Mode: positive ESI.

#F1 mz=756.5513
124.9991 42 C2H6O4P+
184.0724 999 C5H15NO4P+
756.5529 155 C42H79NO8P+ precursor
-> Likely formula C42H78NO8P ([M+H]+, ion C42H79NO8P+). Likely class: Glycerophospholipids. RT = 9.7 min

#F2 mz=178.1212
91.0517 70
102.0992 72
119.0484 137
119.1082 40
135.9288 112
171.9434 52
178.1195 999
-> No annotation. RT = 9.7 min

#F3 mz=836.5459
146.9813 67
184.0721 999 C5H15NO4P+
651.5350 700
652.5360 417
653.5457 208
655.5710 76
832.5804 122
833.5905 159
834.5926 125
836.5437 338 C46H79NO10P+ precursor
-> Likely formula C46H78NO10P ([M+H]+, ion C46H79NO10P+). Likely class: Glycerophospholipids. RT = 10.3 min

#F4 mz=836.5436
184.0719 999 C5H15NO4P+
207.9990 72 C5H7NO6P+
341.3033 80 C21H41O3+
577.5221 74
649.5227 77
651.5343 616
652.5358 299
653.5413 166
655.5614 85
836.5389 235 C46H79NO10P+ precursor
-> Likely formula C46H78NO10P ([M+H]+, ion C46H79NO10P+). RT = 10.4 min

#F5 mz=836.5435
184.0729 999 C5H15NO4P+
341.3006 59
649.5107 97
651.5336 745
652.5436 352 C39H75NO4P+
653.5457 190
655.5707 79
833.5795 91
834.5998 89
836.5464 290 C46H79NO10P+ precursor
-> Likely formula C46H78NO10P ([M+H]+, ion C46H79NO10P+). RT = 10.4 min

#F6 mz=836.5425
184.0727 999 C5H15NO4P+
651.5347 736
652.5363 454
653.5465 153 C43H73O4+
655.5709 83
832.5795 107
833.5793 128
834.4948 74
834.6031 252
836.5455 422 C46H79NO10P+ precursor
-> Likely formula C46H78NO10P ([M+H]+, ion C46H79NO10P+). Likely class: Glycerophospholipids. RT = 9.9 min

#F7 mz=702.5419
184.0738 999
311.2564 128 C19H35O3+
313.2743 977 C19H37O3+
314.2762 163
339.2863 659 C21H39O3+
364.2664 148
390.2760 255 C20H41NO4P+
391.2852 105
561.5241 126 C37H69O3+
702.5443 645 C39H77NO7P+ precursor
-> Ion formula C39H77NO7P+; adduct and structure open. RT = 9.7 min

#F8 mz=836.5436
184.0729 999 C5H15NO4P+
341.3031 57 C21H41O3+
650.5137 52
651.5325 472
652.5465 167
653.5498 69
832.5879 78
833.5909 50
834.5972 304
836.5435 146 C46H79NO10P+ precursor
-> Likely formula C46H78NO10P ([M+H]+, ion C46H79NO10P+). RT = 9.7 min

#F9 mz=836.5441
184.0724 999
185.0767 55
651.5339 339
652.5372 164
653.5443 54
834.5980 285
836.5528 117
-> Lipid: PS 40:6 (C46H78NO10P, [M+H]+). RT = 9.6 min

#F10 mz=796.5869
184.0731 811 C5H15NO4P+
185.0691 141
358.3102 110 C24H40NO+
605.5452 121
655.5619 999 C43H75O4+
656.5663 718
761.5965 116
793.4919 212
794.6090 201
796.5825 894 C45H83NO8P+ precursor
-> Ion formula C45H83NO8P+; adduct and structure open. RT = 10.3 min

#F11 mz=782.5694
124.9990 96
146.9832 242 C4H4O4P+
184.0726 999
577.5202 86
578.5301 75
599.5026 126
639.5671 63 C41H76NaO3+
723.4940 223 C39H73NaO8P+ (C3H9N lost)
724.4990 67
782.5669 857 C42H82NNaO8P+ precursor
-> Ion formula C42H82NNaO8P+; adduct and structure open. Likely class: Glycerophospholipids. RT = 9.7 min

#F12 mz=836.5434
135.1140 47
184.0726 819 C5H15NO4P+
341.3059 70 C21H41O3+
649.5170 50
651.5359 999
652.5390 327
653.5548 150
655.5572 63
833.5797 104
836.5535 310
-> Likely formula C46H78NO10P ([M+H]+, ion C46H79NO10P+). Likely class: Glycerophospholipids. RT = 10.4 min

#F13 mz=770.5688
146.9822 155
184.0727 999 C5H15NO4P+
341.3057 244 C21H41O3+
627.5364 235 C41H71O4+
628.5711 153
629.5468 835 C41H73O4+
630.5533 593 C37H77NO4P+
760.5833 301
761.5746 240
768.5580 221
-> Ion formula C43H81NO8P+; adduct and structure open. RT = 10.4 min

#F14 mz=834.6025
184.0729 999 C5H15NO4P+
185.0731 95
341.3039 54 C21H41O3+
649.5188 91
650.5221 89 C39H73NO4P+
651.5362 478
652.5366 210
653.5493 108
832.5875 248
834.6017 197 C48H85NO8P+ precursor
-> Lipid PC 40:6 (C48H84NO8P, [M+H]+); chains and positions are not fixed. RT = 9.8 min

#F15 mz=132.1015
79.0501 101
86.0959 849 C5H12N+ (CH2O2 lost)
97.0115 116
107.9133 60
132.1008 999 C6H14NO2+ precursor
-> Likely formula C6H13NO2 ([M+H]+, ion C6H14NO2+). Likely class: Carboxylic acids and derivatives. RT = 10.5 min.
Possible structures for C6H13NO2 [M+H]+ (probability): Leucine, CC(C)CC(N)C(=O)O: 0.26; not listed: 0.74

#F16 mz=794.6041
184.0723 999 C5H15NO4P+
185.0755 107
605.5493 116 C39H73O4+
606.5446 69 C38H72NO4+
606.5782 65 C39H76NO3+
653.5519 146
790.5524 40
791.5654 59
792.5494 62
794.6049 296 C46H85NO7P+ precursor
-> ether phosphatidylcholine; PC O-38:5; C46H84NO7P; [M+H]+. RT = 9.5 min

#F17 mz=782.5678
86.0953 40 C5H12N+
146.9812 315 C2H5NaO4P+
184.0725 267
577.5208 90
578.5179 48
599.4996 160
600.5055 47
723.4953 214 C39H73NaO8P+ (C3H9N lost)
724.4996 94
782.5669 999 C42H82NNaO8P+ precursor
-> Likely formula C42H82NO8P ([M+Na]+, ion C42H82NNaO8P+). Likely class: Glycerophospholipids. RT = 10.1 min

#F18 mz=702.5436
184.0723 999 C5H15NO4P+
311.2633 177
313.2732 947 C19H37O3+
314.2761 291
339.2910 617
340.2866 213 C20H38NO3+
364.2678 263
390.2815 260
561.5202 273 C37H69O3+
702.5460 580 C39H77NO7P+ precursor
-> Ion formula C39H77NO7P+; adduct and structure open. RT = 9.6 min

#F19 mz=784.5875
124.9990 40 C2H6O4P+
146.9804 48
184.0726 999 C5H15NO4P+
185.0763 61
599.4949 45
782.5690 199
784.5861 308 C44H83NO8P+ precursor
-> Likely formula C44H82NO8P ([M+H]+, ion C44H83NO8P+). RT = 9.6 min

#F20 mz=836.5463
184.0737 999 C5H15NO4P+
185.0744 77
650.5161 85
651.5315 819
652.5396 410
653.5423 188
655.5693 77 C43H75O4+
833.5816 133
834.5933 108
836.5482 370 C46H79NO10P+ precursor
-> Likely formula C46H78NO10P ([M+H]+, ion C46H79NO10P+). Likely class: Glycerophospholipids. RT = 10.2 min

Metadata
MS platform: maXis
Study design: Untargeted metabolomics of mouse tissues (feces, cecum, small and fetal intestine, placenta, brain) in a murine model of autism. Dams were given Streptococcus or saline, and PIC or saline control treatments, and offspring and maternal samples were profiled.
Run type: blank
Title: CalTech murine model autism study
Accession: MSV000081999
